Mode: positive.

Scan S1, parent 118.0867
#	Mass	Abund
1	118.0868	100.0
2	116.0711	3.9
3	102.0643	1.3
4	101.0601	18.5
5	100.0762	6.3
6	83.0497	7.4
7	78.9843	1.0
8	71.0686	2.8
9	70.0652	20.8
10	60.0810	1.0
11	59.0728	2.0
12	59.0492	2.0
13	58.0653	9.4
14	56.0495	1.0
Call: The ion is C5H12NO2+. (p = 1.00). Retention time: 79 s.
Assigned peaks: 118.0868: C5H12NO2+ precursor | 101.0601: C5H9O2+ loss of NH3 | 83.0497: C5H7O+ loss of H2O + NH3 | 59.0492: C3H7O+ loss of C2H5NO

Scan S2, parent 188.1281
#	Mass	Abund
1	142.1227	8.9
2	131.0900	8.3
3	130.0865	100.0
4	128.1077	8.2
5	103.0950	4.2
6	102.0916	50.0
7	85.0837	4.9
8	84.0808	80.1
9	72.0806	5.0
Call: C9H18NO3+; most likely C9H17NO3 as [M+H]+. No structure assigned. Class: Carboxylic acids and derivatives. (p = 0.97). Retention time: 118 s.
Assigned peaks: 142.1227: C8H16NO+ loss of CH2O2 | 130.0865: C6H12NO2+ loss of C3H6O | 128.1077: C7H14NO+ loss of C2H4O2 | 102.0916: C5H12NO+ loss of C4H6O2 | 84.0808: C5H10N+ | 72.0806: C4H10N+
Chance of each structure for C9H17NO3 [M+H]+: CCC(NC(C)CC(C)=O)C(=O)O (in silico): 0.20 | CC(=O)CC(C)NC(C)(C)C(=O)O: 0.12 | 3-methyl-2-(3-oxobutylamino)butanoic acid, CC(=O)CCNC(C(=O)O)C(C)C: 0.03 | something else: 0.65

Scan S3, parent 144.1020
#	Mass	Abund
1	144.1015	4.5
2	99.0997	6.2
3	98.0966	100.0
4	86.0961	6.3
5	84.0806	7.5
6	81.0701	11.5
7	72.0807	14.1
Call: The ion is C7H14NO2+. Possibly formed in the source. (p = 1.00). Retention time: 134 s.
Assigned peaks: 144.1015: C7H14NO2+ precursor | 98.0966: C6H12N+ loss of CH2O2 | 86.0961: C5H12N+ loss of C2H2O2 | 84.0806: C5H10N+ loss of C2H4O2 | 81.0701: C6H9+ loss of CH5NO2 | 72.0807: C4H10N+ loss of C3H4O2

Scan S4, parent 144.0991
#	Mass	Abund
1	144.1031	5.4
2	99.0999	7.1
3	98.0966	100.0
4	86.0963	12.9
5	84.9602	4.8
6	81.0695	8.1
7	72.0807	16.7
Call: The ion is C7H14NO2+. Class: Carboxylic acids and derivatives. (p = 0.92). Retention time: 137 s.
Assigned peaks: 144.1031: C7H14NO2+ precursor | 98.0966: C6H12N+ loss of CH2O2 | 86.0963: C5H12N+ loss of C2H2O2 | 81.0695: C6H9+ loss of CH5NO2 | 72.0807: C4H10N+ loss of C3H4O2

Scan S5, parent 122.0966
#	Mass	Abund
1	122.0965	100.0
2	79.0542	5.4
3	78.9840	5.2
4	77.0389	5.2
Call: The ion is C8H12N+. (p = 1.00). Retention time: 242 s.
Assigned peaks: 122.0965: C8H12N+ precursor | 79.0542: C6H7+ loss of C2H5N | 77.0389: C6H5+ loss of C2H7N

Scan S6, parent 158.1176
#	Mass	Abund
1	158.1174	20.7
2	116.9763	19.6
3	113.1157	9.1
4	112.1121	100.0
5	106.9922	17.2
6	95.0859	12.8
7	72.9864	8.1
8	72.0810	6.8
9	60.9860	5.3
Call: C8H16NO2+; most likely C8H15NO2 as [M+H]+. No structure assigned. (p = 0.94). Retention time: 287 s.
Assigned peaks: 158.1174: C8H16NO2+ precursor | 112.1121: C7H14N+ loss of CH2O2 | 95.0859: C7H11+ loss of CH5NO2 | 72.0810: C4H10N+ loss of C4H6O2
Chance of each structure for C8H15NO2 [M+H]+: NC(C(=O)O)C1CCCCC1: 0.05 | 2-aminooct-7-enoic acid, C=CCCCCC(N)C(=O)O: 0.05 | something else: 0.90

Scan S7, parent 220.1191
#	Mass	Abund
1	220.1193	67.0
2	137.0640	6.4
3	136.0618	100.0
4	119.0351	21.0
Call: C10H14N5O+; most likely C10H13N5O as [M+H]+. No structure assigned. (p = 0.99). Retention time: 346 s.
Assigned peaks: 220.1193: C10H14N5O+ precursor | 136.0618: C5H6N5+ loss of C5H8O | 119.0351: C5H3N4+
Chance of each structure for C10H13N5O [M+H]+: Zeatin, CC(=CCNc1nc[nH]c2ncnc1-2)CO: 0.10 | 3-(6-aminopurin-9-yl)cyclopentan-1-ol, Nc1ncnc2c1ncn2C1CCC(O)C1: 0.05 | something else: 0.85

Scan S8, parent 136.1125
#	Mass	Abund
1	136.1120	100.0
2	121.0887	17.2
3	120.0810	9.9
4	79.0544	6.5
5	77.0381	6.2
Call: The ion is C9H14N+. (p = 1.00). Retention time: 365 s.
Assigned peaks: 136.1120: C9H14N+ precursor | 121.0887: C8H11N+• | 120.0810: C8H10N+ loss of CH4 | 79.0544: C6H7+ loss of C3H7N | 77.0381: C6H5+ loss of C3H9N

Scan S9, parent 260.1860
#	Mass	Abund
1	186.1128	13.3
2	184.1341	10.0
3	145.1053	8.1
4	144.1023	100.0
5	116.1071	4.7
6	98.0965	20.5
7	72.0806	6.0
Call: Best ion formula, uncertain: C13H26NO4+. Class: Carboxylic acids and derivatives. (p = 0.86). Retention time: 374 s.
Assigned peaks: 186.1128: C9H16NO3+ loss of C4H10O | 184.1341: C10H18NO2+ loss of C3H8O2 | 144.1023: C7H14NO2+ | 116.1071: C6H14NO+ | 98.0965: C6H12N+ | 72.0806: C4H10N+

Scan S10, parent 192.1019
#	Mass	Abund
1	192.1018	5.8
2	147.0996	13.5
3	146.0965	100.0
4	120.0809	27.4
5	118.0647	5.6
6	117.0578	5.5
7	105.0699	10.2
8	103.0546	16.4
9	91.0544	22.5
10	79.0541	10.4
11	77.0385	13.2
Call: The ion is C11H14NO2+. (p = 1.00). Retention time: 402 s.
Assigned peaks: 192.1018: C11H14NO2+ precursor | 146.0965: C10H12N+ loss of CH2O2 | 120.0809: C8H10N+ loss of C3H4O2 | 118.0647: C8H8N+ loss of C3H6O2 | 105.0699: C8H9+ loss of C3H5NO2 | 103.0546: C8H7+ loss of C3H7NO2 | 91.0544: C7H7+ | 79.0541: C6H7+ | 77.0385: C6H5+

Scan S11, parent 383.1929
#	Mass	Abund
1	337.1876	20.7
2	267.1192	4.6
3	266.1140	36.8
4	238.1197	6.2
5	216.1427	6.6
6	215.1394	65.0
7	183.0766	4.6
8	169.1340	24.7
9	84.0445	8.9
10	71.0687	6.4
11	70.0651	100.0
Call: C17H27N4O6+; most likely C17H26N4O6 as [M+H]+. No structure assigned. (p = 0.97). Retention time: 413 s.
Assigned peaks: 337.1876: C16H25N4O4+ loss of CH2O2 | 266.1140: C12H16N3O4+ | 238.1197: C11H16N3O3+ | 215.1394: C10H19N2O3+ | 183.0766: C8H11N2O3+ | 169.1340: C9H17N2O+ | 84.0445: C4H6NO+ | 70.0651: C4H8N+
Chance of each structure for C17H26N4O6 [M+H]+: CC(C)C(NC(=O)C1CCCN1C(=O)CNC(=O)C1CCC(=O)N1)C(=O)O (in silico): 0.20 | something else: 0.80

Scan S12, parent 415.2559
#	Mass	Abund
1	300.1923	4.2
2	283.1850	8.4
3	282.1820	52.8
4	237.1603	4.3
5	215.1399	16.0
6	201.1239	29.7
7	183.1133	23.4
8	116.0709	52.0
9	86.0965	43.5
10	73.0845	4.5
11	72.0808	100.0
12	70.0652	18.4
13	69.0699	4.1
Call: C19H35N4O6+; most likely C19H34N4O6 as [M+H]+. No structure assigned. Class: Polypeptides. (p = 1.00). Retention time: 421 s.
Assigned peaks: 300.1923: C14H26N3O4+ | 282.1820: C14H24N3O3+ | 237.1603: C13H21N2O2+ | 215.1399: C10H19N2O3+ | 201.1239: C9H17N2O3+ | 183.1133: C9H15N2O2+ | 116.0709: C5H10NO2+ | 86.0965: C5H12N+ | 72.0808: C4H10N+ | 70.0652: C4H8N+ | 69.0699: C5H9+
Chance of each structure for C19H34N4O6 [M+H]+: CCC(C)C(N)C(=O)NC(CO)C(=O)NC(C(=O)N1CCCC1C(=O)O)C(C)C (in silico): 0.16 | something else: 0.84

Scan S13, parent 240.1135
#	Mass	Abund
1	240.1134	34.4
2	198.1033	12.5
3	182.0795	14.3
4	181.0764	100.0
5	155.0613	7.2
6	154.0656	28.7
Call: C14H14N3O+; most likely C14H13N3O as [M+H]+. No structure assigned. (p = 0.99). Retention time: 461 s.
Assigned peaks: 240.1134: C14H14N3O+ precursor | 198.1033: C12H12N3+ loss of C2H2O | 181.0764: C12H9N2+ loss of C2H5NO | 155.0613: C10H7N2+ loss of C4H7NO | 154.0656: C11H8N+ loss of C3H6N2O
Chance of each structure for C14H13N3O [M+H]+: CC(=O)NCc1nccc2c1[nH]c1ccccc12 (in silico): 0.17 | N-[3-(5-cyano-1H-indol-3-yl)prop-2-enyl]acetamide, CC(=O)NCC=Cc1c[nH]c2ccc(C#N)cc12: 0.04 | something else: 0.79

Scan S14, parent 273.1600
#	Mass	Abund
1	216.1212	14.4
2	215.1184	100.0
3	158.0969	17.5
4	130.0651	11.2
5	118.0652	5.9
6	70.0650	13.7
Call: Level 4: C16H20N2O2 | [M+H]+. Retention time: 508 s.
Assigned peaks: 215.1184: C13H15N2O+ loss of C3H6O | 158.0969: C11H12N+ | 130.0651: C9H8N+ | 118.0652: C8H8N+ | 70.0650: C4H8N+

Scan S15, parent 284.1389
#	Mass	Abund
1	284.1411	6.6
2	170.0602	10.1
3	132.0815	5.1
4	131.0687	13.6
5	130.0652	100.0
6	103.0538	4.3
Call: [M+H]+, C16H17N3O2, O=C1NC(Cc2c[nH]c3ccccc23)C(=O)N2CCCC12, cyclo(L-Trp-L-Pro) [level 2]. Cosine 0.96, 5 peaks. Retention time: 531 s.
Assigned peaks: 284.1411: C16H18N3O2+ precursor | 170.0602: C11H8NO+ | 132.0815: C9H10N+ (piece *Cc1c[nH]c2ccccc12) | 130.0652: C9H8N+ indolylmethyl (quinolinium) | 103.0538: C8H7+

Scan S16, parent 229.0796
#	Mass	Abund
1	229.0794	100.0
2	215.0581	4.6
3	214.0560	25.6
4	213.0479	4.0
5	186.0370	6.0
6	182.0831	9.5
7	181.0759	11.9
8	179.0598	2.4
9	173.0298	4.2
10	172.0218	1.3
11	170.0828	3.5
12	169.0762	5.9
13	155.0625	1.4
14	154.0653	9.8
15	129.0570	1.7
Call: C13H13N2S+; most likely C13H12N2S as [M+H]+. No structure assigned. (p = 0.94). Retention time: 587 s.
Assigned peaks: 229.0794: C13H13N2S+ precursor | 214.0560: C12H10N2S+• | 213.0479: C12H9N2S+ loss of CH4 | 186.0370: C11H8NS+ loss of C2H5N | 182.0831: C12H10N2+• | 181.0759: C12H9N2+ loss of CH4S | 179.0598: C12H7N2+ loss of CH6S | 173.0298: C10H7NS+• | 172.0218: C10H6NS+ loss of C3H7N | 169.0762: C11H9N2+ loss of C2H4S | 154.0653: C11H8N+ loss of C2H5NS
Chance of each structure for C13H12N2S [M+H]+: 1-methyl-4-methylthio-beta-carboline, CSc1cnc(C)c2[nH]c3ccccc3c12: 0.41 | CSc1ccc2c(c1)[nH]c1c(C)nccc12 (in silico): 0.03 | CSc1cc2c([nH]c3ccccc32)c(C)n1 (in silico): 0.03 | something else: 0.53

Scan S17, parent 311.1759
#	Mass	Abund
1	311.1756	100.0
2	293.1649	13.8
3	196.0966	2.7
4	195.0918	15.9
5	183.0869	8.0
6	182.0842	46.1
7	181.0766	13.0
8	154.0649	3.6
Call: C19H23N2O2+; most likely C19H22N2O2 as [M+H]+. No structure assigned. (p = 0.98). Retention time: 613 s.
Assigned peaks: 311.1756: C19H23N2O2+ precursor | 293.1649: C19H21N2O+ loss of H2O | 195.0918: C13H11N2+ | 182.0842: C12H10N2+• | 181.0766: C12H9N2+ | 154.0649: C11H8N+
Chance of each structure for C19H22N2O2 [M+H]+: O=C(O)CCCCCCCc1nccc2c1[nH]c1ccccc12 (in silico): 0.17 | something else: 0.83

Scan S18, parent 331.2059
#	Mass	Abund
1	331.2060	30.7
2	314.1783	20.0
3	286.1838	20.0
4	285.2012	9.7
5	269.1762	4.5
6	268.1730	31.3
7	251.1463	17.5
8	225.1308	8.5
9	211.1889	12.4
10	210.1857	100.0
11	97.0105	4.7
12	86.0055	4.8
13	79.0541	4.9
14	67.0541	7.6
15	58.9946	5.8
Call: The ion is C16H31N2O3S+. Class: Carboxylic acids and derivatives. (p = 0.96). Retention time: 632 s.
Assigned peaks: 331.2060: C16H31N2O3S+ precursor | 314.1783: C16H28NO3S+ loss of NH3 | 286.1838: C15H28NO2S+ loss of CH3NO | 285.2012: C15H29N2OS+ loss of CH2O2 | 268.1730: C15H26NOS+ loss of CH5NO2 | 251.1463: C15H23OS+ loss of CH8N2O2 | 225.1308: C13H21OS+ | 210.1857: C13H24NO+ | 97.0105: C5H5S+ | 86.0055: C3H4NS+ | 79.0541: C6H7+ | 67.0541: C5H7+ | 58.9946: C2H3S+

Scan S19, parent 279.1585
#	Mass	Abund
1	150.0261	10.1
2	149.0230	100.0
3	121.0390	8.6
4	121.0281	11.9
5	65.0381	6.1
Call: Neutral formula C16H22O4 ([M+H]+); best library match Dibutyl phthalate, SMILES CCCCOC(=O)c1ccccc1C(=O)OCCCC. The spectrum does not separate it from Diisobutyl phthalate (CC(C)COC(=O)c1ccccc1C(=O)OCC(C)C). Compound class: Benzenoids > Benzene and substituted derivatives. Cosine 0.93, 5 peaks. Retention time: 970 s.
Assigned peaks: 149.0230: C8H5O3+ | 121.0281: C7H5O2+

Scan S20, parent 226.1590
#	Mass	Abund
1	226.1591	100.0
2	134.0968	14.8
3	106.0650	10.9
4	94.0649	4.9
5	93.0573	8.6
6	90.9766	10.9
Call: The ion is C16H20N+. (p = 1.00). Retention time: 1006 s.
Assigned peaks: 226.1591: C16H20N+ precursor | 134.0968: C9H12N+ loss of C7H8 | 106.0650: C7H8N+ | 94.0649: C6H8N+ | 93.0573: C6H7N+•

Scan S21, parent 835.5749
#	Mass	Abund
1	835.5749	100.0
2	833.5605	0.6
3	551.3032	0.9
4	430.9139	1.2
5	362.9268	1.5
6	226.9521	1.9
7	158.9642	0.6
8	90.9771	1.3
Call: No annotation. Retention time: 1271 s.

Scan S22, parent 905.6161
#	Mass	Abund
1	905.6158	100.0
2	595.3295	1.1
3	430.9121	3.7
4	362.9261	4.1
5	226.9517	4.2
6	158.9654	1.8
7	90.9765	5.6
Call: Unassigned. Retention time: 1279 s.

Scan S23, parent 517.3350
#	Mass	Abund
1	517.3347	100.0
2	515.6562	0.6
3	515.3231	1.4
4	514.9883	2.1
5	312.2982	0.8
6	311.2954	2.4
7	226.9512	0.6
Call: Not annotated. Retention time: 1280 s.

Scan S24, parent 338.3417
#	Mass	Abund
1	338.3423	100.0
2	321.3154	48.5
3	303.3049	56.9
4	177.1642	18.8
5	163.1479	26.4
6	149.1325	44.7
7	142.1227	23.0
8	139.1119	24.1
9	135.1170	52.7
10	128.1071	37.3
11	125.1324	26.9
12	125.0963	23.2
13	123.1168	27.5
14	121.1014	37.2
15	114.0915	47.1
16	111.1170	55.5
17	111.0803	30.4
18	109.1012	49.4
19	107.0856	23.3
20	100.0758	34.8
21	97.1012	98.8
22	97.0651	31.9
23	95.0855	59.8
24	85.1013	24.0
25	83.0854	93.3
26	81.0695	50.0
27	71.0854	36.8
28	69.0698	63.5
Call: The ion is C22H44NO+. Class: Fatty Acyls. (p = 1.00). Retention time: 1307 s.
Assigned peaks: 338.3423: C22H44NO+ precursor | 321.3154: C22H41O+ loss of NH3 | 303.3049: C22H39+ loss of H2O + NH3 | 177.1642: C13H21+ | 163.1479: C12H19+ | 149.1325: C11H17+ | 142.1227: C8H16NO+ | 139.1119: C9H15O+ | 135.1170: C10H15+ | 128.1071: C7H14NO+ | 125.1324: C9H17+ | 125.0963: C8H13O+ | 123.1168: C9H15+ | 121.1014: C9H13+ | 114.0915: C6H12NO+ | 111.1170: C8H15+ | 111.0803: C7H11O+ | 109.1012: C8H13+ | 107.0856: C8H11+ | 100.0758: C5H10NO+ | 97.1012: C7H13+ | 97.0651: C6H9O+ | 95.0855: C7H11+ | 85.1013: C6H13+ | 83.0854: C6H11+ | 81.0695: C6H9+ | 71.0854: C5H11+ | 69.0698: C5H9+

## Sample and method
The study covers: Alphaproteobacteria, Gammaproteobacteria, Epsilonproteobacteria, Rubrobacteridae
MS platform: maXis
Method: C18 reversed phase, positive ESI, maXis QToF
Material: bacterial cells
Extract: acetone extract of biomass
Project: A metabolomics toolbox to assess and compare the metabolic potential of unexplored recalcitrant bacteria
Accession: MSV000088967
